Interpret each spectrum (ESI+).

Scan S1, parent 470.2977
470.296: 100 precursor; 169.097: 91 C8H13N2O2+; 282.182: 72 C14H24N3O3+; 381.254: 65
141.103: 56 C7H13N2O+; 183.150: 44 C10H19N2O+; 70.067: 43; 353.255: 41 C18H33N4O3+
86.098: 23 C5H12N+; 211.142: 20 C6H19N4O4+; 310.216: 18; 213.158: 14
185.165: 13 C10H21N2O+; 399.252: 12 C20H35N2O6+ loss of C2H5N3; 264.171: 11 C14H22N3O2+; 254.185: 10 C13H24N3O2+
399.270: 7; 268.169: 7
Result: Ion C22H40N5O6+, likely [M+H]+ of C22H39N5O6; structure open. Class: Polypeptides. (p = 0.99). RT = 6.3 min

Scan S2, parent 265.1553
145.028: 100 C9H5O2+; 177.054: 98 C10H9O3+ feruloyl acylium; 117.033: 47 C8H5O+; 89.039: 36 C7H5+
149.059: 17 C9H9O2+ (piece *C=Cc1ccc(O)c(OC)c1); 134.038: 11 C8H6O2+•; 248.129: 8 C14H18NO3+ loss of NH3; 78.048: 5
63.023: 3; 265.155: 3 precursor; 106.039: 3; 91.058: 2
72.081: 2 C4H10N+ (piece *CCCCN); 98.976: 2; 77.039: 2; 192.008: 1
146.976: 1
Result: [M+H]+, C14H20N2O3, COc1cc(C=CC(=O)NCCCCN)ccc1O, Feruloylputrescine [level 2]. Class: Phenylpropanoids and polyketides / Cinnamic acids and derivatives. RT = 3.4 min

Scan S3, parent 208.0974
120.081: 100 C8H10N+ phenylalanine immonium; 103.055: 41 C8H7+; 77.040: 21; 91.057: 8
93.071: 7; 166.086: 6; 79.056: 4; 51.027: 3
131.052: 2; 65.040: 2; 118.065: 2 C8H8N+ loss of C3H6O3; 162.093: 2
102.047: 2; 107.049: 1 C7H7O+
Result: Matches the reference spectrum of N-acetylphenylalanine. Formula C11H13NO3, ion [M+H]+, structure CC(O)=NC(Cc1ccccc1)C(=O)O. Class: Carboxylic acids and derivatives. RT = 9.9 min

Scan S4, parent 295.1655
136.077: 100 C8H10NO+; 91.056: 46; 119.050: 20 C8H7O+; 86.098: 6
107.050: 3; 118.066: 3; 65.041: 3; 249.164: 2
132.104: 2; 121.065: 2; 69.072: 1; 250.142: 1
147.041: 1
Result: H-Tyr-Leu-OH, CC(C)CC(NC(=O)C(N)Cc1ccc(O)cc1)C(=O)O or a close isomer (C15H22N2O4, [M+H]+). Class: Carboxylic acids and derivatives. (p = 0.94). RT = 3.6 min.
Candidates for C15H22N2O4 [M+H]+, with the chance of each: H-Tyr-Leu-OH, CC(C)CC(NC(=O)C(N)Cc1ccc(O)cc1)C(=O)O: 0.20; H-Tyr-Ile-OH, CCC(C)C(NC(=O)C(N)Cc1ccc(O)cc1)C(=O)O: 0.09; none of these: 0.71

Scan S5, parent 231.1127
143.073: 100 C10H9N+•; 158.097: 51 C11H12N+ loss of C2H3NO2; 168.081: 48 C12H10N+ loss of CH5NO2; 130.066: 45 C9H8N+ indolylmethyl (quinolinium)
167.073: 34 C12H9N+•; 156.081: 33 C11H10N+ loss of C2H5NO2; 154.066: 26 C11H8N+ loss of C2H7NO2; 128.052: 18
142.066: 17 C10H8N+ loss of C3H7NO2; 157.089: 15 C11H11N+•; 146.061: 14 C9H8NO+ loss of C4H7NO; 117.059: 13
115.055: 12 C9H7+; 144.081: 12 C10H10N+ loss of C3H5NO2; 118.066: 10 C8H8N+; 188.070: 10
214.086: 9; 141.070: 6 C11H9+ loss of C2H6N2O2
Result: [M+H]+ of Tetrahydroharman-3-carboxylic acid (C13H14N2O2); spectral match. CC1NC(C(=O)O)Cc2c1[nH]c1ccccc21. Class: Harmala alkaloids. RT = 5.6 min

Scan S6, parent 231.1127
143.073: 100 C10H9N+•; 168.081: 46 C12H10N+ loss of CH5NO2; 158.097: 45 C11H12N+ loss of C2H3NO2; 130.066: 42 C9H8N+ indolylmethyl (quinolinium)
167.073: 36 C12H9N+•; 156.081: 32 C11H10N+ loss of C2H5NO2; 154.066: 26 C11H8N+ loss of C2H7NO2; 128.053: 18
142.066: 16 C10H8N+ loss of C3H7NO2; 146.061: 13 C9H8NO+ loss of C4H7NO; 157.089: 13 C11H11N+•; 117.059: 12
115.055: 11 C9H7+; 144.081: 11 C10H10N+ loss of C3H5NO2; 188.071: 10; 118.066: 10 C8H8N+
214.086: 8; 129.070: 7 C10H9+
Result: Level 2: Tetrahydroharman-3-carboxylic acid | C13H14N2O2 | [M+H]+ | CC1NC(C(=O)O)Cc2c1[nH]c1ccccc21. Class: Alkaloids and derivatives > Harmala alkaloids. RT = 6.8 min

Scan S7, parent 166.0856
120.081: 100 C8H10N+ phenylalanine immonium; 103.055: 74 C8H7+ loss of CH5NO2; 77.040: 60 C6H5+ phenyl; 91.056: 16
79.055: 14 C6H7+ (piece *c1ccccc1); 93.071: 10 C7H9+ (piece *Cc1ccccc1); 51.027: 8; 65.042: 6
124.079: 4; 118.062: 3; 53.042: 3; 107.060: 3
50.020: 3; 74.022: 3; 166.089: 3; 102.053: 2
108.044: 2
Result: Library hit: Phenylalanine; C9H11NO2; [M+H]+; NC(Cc1ccccc1)C(=O)O. (Organic acids and derivatives > Carboxylic acids and derivatives). RT = 3.0 min

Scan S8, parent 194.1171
135.045: 100 C8H7O2+ loss of C3H9N; 107.050: 61 C7H7O+ loss of C4H9NO; 194.121: 23; 77.041: 16
58.069: 10; 108.039: 7; 77.048: 4; 152.903: 4
51.026: 3; 134.896: 3; 103.050: 2; 79.056: 1
50.019: 1
Result: The ion is C11H16NO2+. (p = 1.00). RT = 12.6 min

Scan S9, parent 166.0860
103.055: 100 C8H7+ loss of CH5NO2; 77.041: 73; 91.056: 53; 120.081: 48 C8H10N+ phenylalanine immonium
79.056: 33; 93.071: 21 C7H9+ (piece *Cc1ccccc1); 51.027: 20; 102.048: 12
118.066: 11 C8H8N+ loss of CH4O2; 65.042: 10; 50.019: 9; 107.050: 7 C7H7O+ loss of C2H5NO
119.073: 6; 53.043: 6; 131.050: 3; 80.051: 2
78.048: 2; 105.067: 2
Result: [M+H]+ of Phenylalanine (C9H11NO2); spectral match. NC(Cc1ccccc1)C(=O)O. (Organic acids and derivatives > Carboxylic acids and derivatives). RT = 2.0 min

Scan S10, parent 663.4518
495.267: 100 C30H40O4P+; 663.453: 85 precursor; 607.390: 76 C38H56O4P+ loss of C4H8; 551.327: 72 C34H48O4P+
439.202: 52 C26H32O4P+; 383.143: 27 C22H24O4P+; 327.076: 22; 251.050: 2
493.687: 2
Result: Tris(2,4-di-tert-butylphenyl)phosphate, C42H63O4P, [M+H]+, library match (level 2). SMILES CC(C)(C)c1ccc(OP(=O)(Oc2ccc(C(C)(C)C)cc2C(C)(C)C)Oc2ccc(C(C)(C)C)cc2C(C)(C)C)c(C(C)(C)C)c1. Belongs to Organic acids and derivatives / Organic phosphoric acids and derivatives. RT = 37.1 min

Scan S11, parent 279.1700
86.098: 100 C5H12N+; 120.081: 44 C8H10N+; 69.072: 35; 149.023: 31 C8H5O3+
166.085: 17; 103.054: 8 C8H7+; 279.171: 5 precursor; 201.047: 4
121.029: 4; 57.060: 3; 56.053: 2; 77.040: 2
131.048: 2; 128.051: 2; 65.041: 2; 93.036: 1
121.086: 1; 93.073: 1
Result: Ion C15H23N2O3+, likely [M+H]+ of C15H22N2O3; structure open. Class: Carboxylic acids and derivatives. (p = 0.98). RT = 9.2 min.
Candidates for C15H22N2O3 [M+H]+, with the chance of each: H-Ile-Phe, CCC(C)C(N)C(=O)NC(Cc1ccccc1)C(=O)O: 0.17; H-Leu-Phe-OH, CC(C)CC(N)C(=O)NC(Cc1ccccc1)C(=O)O: 0.06; none of these: 0.77

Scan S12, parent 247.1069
130.065: 100 C9H8N+; 158.060: 89 C10H8NO+ loss of C3H7NO2; 201.103: 35 C12H13N2O+ loss of CH2O2; 132.045: 22 C8H6NO+
247.108: 13 precursor; 128.051: 11 C9H6N+; 103.054: 9 C8H7+; 115.056: 7
102.056: 5 C4H8NO2+; 77.040: 5; 146.062: 5; 117.056: 4 C5H9O3+
142.063: 4; 160.079: 4; 132.079: 4; 204.063: 4
104.049: 4; 160.071: 4
Result: The ion is C13H15N2O3+. Class: Carboxylic acids and derivatives. (p = 1.00). RT = 2.8 min

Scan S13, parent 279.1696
120.082: 100 C8H10N+; 149.023: 92 C8H5O3+; 103.055: 25 C8H7+; 201.044: 11
121.029: 9 C7H5O2+; 77.040: 8; 86.097: 5 C5H12N+; 93.072: 4
65.041: 4; 91.056: 4; 93.034: 3; 233.161: 3
132.102: 2; 57.074: 2; 118.069: 2; 173.051: 1
102.050: 1; 69.073: 1
Result: Ion C15H23N2O3+, likely [M+H]+ of C15H22N2O3; structure open. Class: Carboxylic acids and derivatives. (p = 0.99). RT = 8.3 min.
Candidates for C15H22N2O3 [M+H]+, with the chance of each: H-Leu-Phe-OH, CC(C)CC(N)C(=O)NC(Cc1ccccc1)C(=O)O: 0.05; H-Phe-Leu-OH, CC(C)CC(NC(=O)C(N)Cc1ccccc1)C(=O)O: 0.05; none of these: 0.90

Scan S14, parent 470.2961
244.130: 100 C10H18N3O4+; 147.076: 25 C5H11N2O3+; 70.066: 16 C4H8N+; 136.076: 14 C8H10NO+
199.183: 11; 210.114: 10 C11H16NO3+; 227.111: 8; 193.084: 6
130.045: 6; 151.073: 6; 185.082: 6; 227.176: 6 C12H23N2O2+
86.096: 5 C5H12N+; 292.032: 3; 240.090: 3; 292.042: 2
144.100: 1; 227.101: 1
Result: Ion C22H40N5O6+, likely [M+H]+ of C22H39N5O6; structure open. Class: Polypeptides. (p = 0.92). RT = 3.5 min

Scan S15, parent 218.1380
200.127: 100 C10H18NO3+ loss of H2O; 84.083: 24; 156.111: 22; 84.967: 11
112.991: 10; 67.055: 10 C5H7+; 82.980: 9; 56.968: 9
98.973: 8; 55.059: 7; 69.038: 6; 113.056: 4
77.039: 3; 70.067: 2; 140.903: 2; 56.052: 1
Result: The ion is C10H20NO4+. (p = 0.98). RT = 5.6 min

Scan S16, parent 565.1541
379.081: 100; 547.144: 70 C26H27O13+ loss of H2O; 337.069: 56 C19H13O6+; 529.132: 53 C26H25O12+ loss of 2 H2O
445.094: 46 C25H17O8+; 295.061: 43 C17H11O5+; 325.070: 43 C18H13O6+; 397.092: 42 C21H17O8+
409.095: 38; 307.061: 36 C18H11O5+; 349.071: 36; 391.082: 33
499.116: 33; 493.115: 32 C26H21O10+ loss of H8O4; 481.113: 31 C25H21O10+ loss of CH8O4; 457.108: 30
565.159: 29 precursor; 427.102: 28 C22H19O9+
Result: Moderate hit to Isoschaftoside, O=c1cc(-c2ccc(O)cc2)oc2c(C3OC(CO)C(O)C(O)C3O)c(O)c(C3OCC(O)C(O)C3O)c(O)c12; C26H28O14 as [M+H]+. The formula is firmer than the structure. Ambiguous: Schaftoside (O=c1cc(-c2ccc(O)cc2)oc2c(C3OCC(O)C(O)C3O)c(O)c(C3OC(CO)C(O)C(O)C3O)c(O)c12) fits too. (Flavonoids). RT = 9.3 min

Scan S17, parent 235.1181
110.072: 100 C5H8N3+; 235.119: 64 precursor; 70.068: 48; 82.054: 43
83.062: 40; 93.046: 37 C5H5N2+; 162.103: 36 C9H12N3+ loss of C2H3NO2; 81.047: 26
207.125: 19 C10H15N4O+ loss of CO; 217.109: 17 C11H13N4O+ loss of H2O; 166.062: 13 C7H8N3O2+ loss of C4H7N; 56.053: 11
154.074: 8; 149.072: 8 C8H9N2O+ loss of C3H6N2O; 138.067: 7 C6H8N3O+ loss of C5H7NO; 121.040: 7 C6H5N2O+
137.071: 6 C7H9N2O+ loss of C4H6N2O; 190.097: 5 C10H12N3O+ loss of CH3NO
Result: Neutral formula C11H14N4O2 ([M+H]+); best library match Cyclo(his-pro), SMILES O=C1NC(Cc2cnc[nH]2)C(=O)N2CCCC12. Compound class: Organic acids and derivatives / Carboxylic acids and derivatives. RT = 1.4 min

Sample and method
Source given for the study: vinegar
MS platform: Agilent 5977B,  TripleTOF5600
Run details: material: commercial vinegar
Project: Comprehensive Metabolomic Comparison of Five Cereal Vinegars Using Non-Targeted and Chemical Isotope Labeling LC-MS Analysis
